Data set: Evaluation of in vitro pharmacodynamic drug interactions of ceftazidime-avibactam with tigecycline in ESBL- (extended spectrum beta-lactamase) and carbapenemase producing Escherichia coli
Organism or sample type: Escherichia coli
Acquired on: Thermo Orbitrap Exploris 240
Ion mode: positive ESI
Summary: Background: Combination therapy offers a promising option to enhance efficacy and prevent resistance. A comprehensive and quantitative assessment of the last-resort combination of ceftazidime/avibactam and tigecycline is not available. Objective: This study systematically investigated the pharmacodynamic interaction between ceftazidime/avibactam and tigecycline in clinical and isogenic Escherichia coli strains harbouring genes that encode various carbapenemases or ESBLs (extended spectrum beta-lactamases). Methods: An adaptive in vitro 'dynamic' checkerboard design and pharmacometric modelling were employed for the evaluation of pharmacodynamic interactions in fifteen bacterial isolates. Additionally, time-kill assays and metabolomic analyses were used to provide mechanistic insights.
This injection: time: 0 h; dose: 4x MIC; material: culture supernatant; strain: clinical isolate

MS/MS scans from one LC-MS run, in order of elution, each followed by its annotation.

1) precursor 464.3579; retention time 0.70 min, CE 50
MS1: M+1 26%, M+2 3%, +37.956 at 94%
171.1380;100(C10H19O2+) 73.0283;12(C3H5O2+) 57.0698;57(C4H9+)
Which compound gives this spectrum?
Ion formula C24H50NO7+; adduct and structure open. Confidence 1.00.

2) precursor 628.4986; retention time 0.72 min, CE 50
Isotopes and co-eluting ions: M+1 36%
177.1130;6 133.0857;33(C6H13O3+) 117.0911;5(C6H13O2+) 89.0596;100(C4H9O2+) 87.0441;7(C4H7O2+) 85.1011;19(C6H13+) 83.0854;6(C6H11+) 73.0647;8(C4H9O+) 73.0468;5 71.0855;36(C5H11+) 69.0698;6(C5H9+)
Best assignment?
Level 3: related to the [M+NH4]+ ion of Polidocanol, CCCCCCCCCCCCOCCOCCOCCOCCOCCOCCOCCOCCOCCO, with +C2H4 (+28.0313 Da). 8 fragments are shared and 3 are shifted. That gives C32H66O10 ([M+NH4]+). Likely change: C2H4 more (chain two carbons longer, or two methyls). The scaffold is a hypothesis.

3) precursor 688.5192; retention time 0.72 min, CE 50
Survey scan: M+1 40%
133.0859;27(C6H13O3+) 117.0907;5(C6H13O2+) 97.1011;5(C7H13+) 89.0596;100(C4H9O2+) 87.0439;12(C4H7O2+) 85.1009;16(C6H13+) 73.0647;6(C4H9O+)
What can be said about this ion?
Ion C34H74NO12+, likely [M+NH4]+ of C34H70O12; structure open. Confidence 0.97.
Structure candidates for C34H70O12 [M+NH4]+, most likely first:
  CCCCCCCCCCCCOCCOCCOCCOCCOCCOCCOCCOCCOCCOCCOCCO 46%
  CCCCCCCCCCOCC(C)OCC(C)OCCOCCOCCOCCOCCOCCOCCOCCOCCO (in silico) 6%
  something else 48%

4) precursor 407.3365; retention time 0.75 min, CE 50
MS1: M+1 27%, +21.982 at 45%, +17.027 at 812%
133.0855;18 89.0596;100 85.1011;15(C6H13+) 73.0647;4(C4H9O+) 71.0854;39(C5H11+) 69.0698;8(C5H9+) 59.0491;6(C3H7O+) 57.0698;70(C4H9+) 55.0543;7(C4H7+)
Best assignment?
Ion C22H47O6+, likely [M+H]+ of C22H46O6; structure open. Confidence 0.95.
Structure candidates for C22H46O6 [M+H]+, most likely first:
  Laureth-5, CCCCCCCCCCCCOCCOCCOCCOCCOCCO 30%
  CCCCCCCCC(C)CCOCCOCCOCCOCCOCCO 4%
  something else 66%

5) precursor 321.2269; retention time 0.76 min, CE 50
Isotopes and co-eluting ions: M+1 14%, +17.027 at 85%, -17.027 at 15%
171.1379;100(C10H19O2+) 101.0594;4(C5H9O2+) 73.0282;16(C3H5O2+) 69.0700;8(C5H9+) 57.0698;73(C4H9+) 55.0542;7(C4H7+)
What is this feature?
Ion formula C16H33O6+; adduct and structure open. Confidence 0.98.
Structure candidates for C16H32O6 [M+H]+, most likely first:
  2-[2-[2-(2-hydroxyethoxy)ethoxy]ethoxy]ethyl octanoate, CCCCCCCC(=O)OCCOCCOCCOCCO 11%
  CCCCC(CC)C(=O)OCCOCCOCCOCCO 4%
  something else 85%

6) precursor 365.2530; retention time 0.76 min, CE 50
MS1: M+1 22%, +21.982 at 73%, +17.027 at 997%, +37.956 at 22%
171.1379;100(C10H19O2+) 73.0282;16(C3H5O2+) 57.0698;49(C4H9+)
Best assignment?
Ion C18H37O7+, likely [M+H]+ of C18H36O7; structure open. Confidence 0.86.
Structure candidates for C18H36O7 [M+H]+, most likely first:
  CCCCC(CC)C(=O)OCCOCCOCCOCCOCCO 49%
  something else 51%

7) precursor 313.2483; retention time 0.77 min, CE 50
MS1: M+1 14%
313.2488;7(C17H33N2O3+ (precursor)) 200.1644;44(C11H22NO2+) 154.1590;100(C10H20N+) 112.1119;7(C7H14N+) 98.0965;16(C6H12N+) 88.0393;6(C3H6NO2+) 86.0962;22(C5H12N+) 84.0810;4(C5H10N+) 71.0854;19(C5H11+) 69.0697;16(C5H9+) 67.0542;5(C5H7+) 57.0701;6(C4H9+)
Best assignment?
Ion formula C17H33N2O3+; adduct and structure open. Confidence 0.93.

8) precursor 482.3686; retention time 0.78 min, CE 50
445.5040;14 227.1998;67(C14H27O2+) 133.0864;22(C6H13O3+) 103.0386;20(C4H7O3+) 89.0596;100(C4H9O2+) 87.0441;15(C4H7O2+) 85.1013;11(C6H13+) 83.0854;11(C6H11+) 81.0702;13(C6H9+) 71.0855;41(C5H11+) 69.0696;10(C5H9+) 67.0542;13(C5H7+) 59.0490;16(C3H7O+) 57.0698;73(C4H9+)
Annotation?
Ion C24H52NO8+, likely [M+NH4]+ of C24H48O8; structure open. Confidence 0.92.
Structure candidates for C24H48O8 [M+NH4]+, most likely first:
  3,6,9,12,15,18-Hexaoxatriacontanoic acid, CCCCCCCCCCCCOCCOCCOCCOCCOCCOCC(=O)O 24%
  CCCCCCCCOCCOCCOCCOCCOCCOCC(=O)OC(C)(C)C 7%
  something else 69%

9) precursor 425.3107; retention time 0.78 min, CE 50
89.0597;7(C4H9O2+ (piece *COC(C)CO)) 59.0490;100(C3H7O+) 57.0697;6(C4H9+) 57.0333;8(C3H5O+)
What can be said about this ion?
PPG (7), CC(O)COC(C)COC(C)COC(C)COC(C)COC(C)COC(C)CO; C21H44O8, [M+H]+. No standard was run. Likely class: Organooxygen compounds. Confidence 0.94.
Structure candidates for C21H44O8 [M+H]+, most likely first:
  PPG (7), CC(O)COC(C)COC(C)COC(C)COC(C)COC(C)COC(C)CO 94%
  something else 6%

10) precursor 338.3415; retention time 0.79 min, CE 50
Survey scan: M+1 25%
171.1381;17 135.1171;15(C10H15+) 121.1013;19(C9H13+) 111.1171;14(C8H15+) 111.0805;15(C7H11O+) 109.1014;16(C8H13+) 100.0759;16(C5H10NO+) 97.1013;38(C7H13+) 97.0650;16(C6H9O+) 95.0854;29(C7H11+) 93.0699;20(C7H9+) 83.0854;52(C6H11+) 81.0698;30(C6H9+) 71.0854;38(C5H11+) 69.0698;100(C5H9+) 67.0541;25(C5H7+) 57.0698;90(C4H9+) 55.0542;77(C4H7+)
Annotation?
Ion C22H44NO+, likely [M+H]+ of C22H43NO; structure open. Confidence 0.96.

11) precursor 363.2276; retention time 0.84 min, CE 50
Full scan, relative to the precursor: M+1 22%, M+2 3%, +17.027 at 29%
250.1435;41(C14H20NO3+) 189.9950;38 188.1440;47(C13H18N+) 186.0895;40 154.1591;60(C10H20N+) 121.0647;72(C8H9O+) 120.0810;51(C8H10N+) 91.0547;45(C7H7+) 89.0597;86 86.0966;100(C5H12N+) 84.0806;50(C5H10N+) 72.0807;49(C4H10N+) 71.0854;75(C5H11+) 70.0648;65(C4H8N+) 69.0700;53(C5H9+) 57.0698;59(C4H9+)
What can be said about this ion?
Ion formula probably C20H31N2O4+. Confidence 0.69.

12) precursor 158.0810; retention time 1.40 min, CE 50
158.0808;53(C7H12NO3+ (precursor)) 129.0695;11 128.0708;100(C6H10NO2+) 112.1125;63 110.0604;19(C6H8NO+) 100.0757;31(C5H10NO+) 98.0600;18(C5H8NO+) 86.0965;22(C5H12N+) 82.0648;13(C5H8N+) 70.0652;20(C4H8N+) 69.0699;22(C5H9+) 56.0494;85(C3H6N+) 44.0495;14(C2H6N+)
Identity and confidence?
Ion formula C7H12NO3+; adduct and structure open. Confidence 0.99.
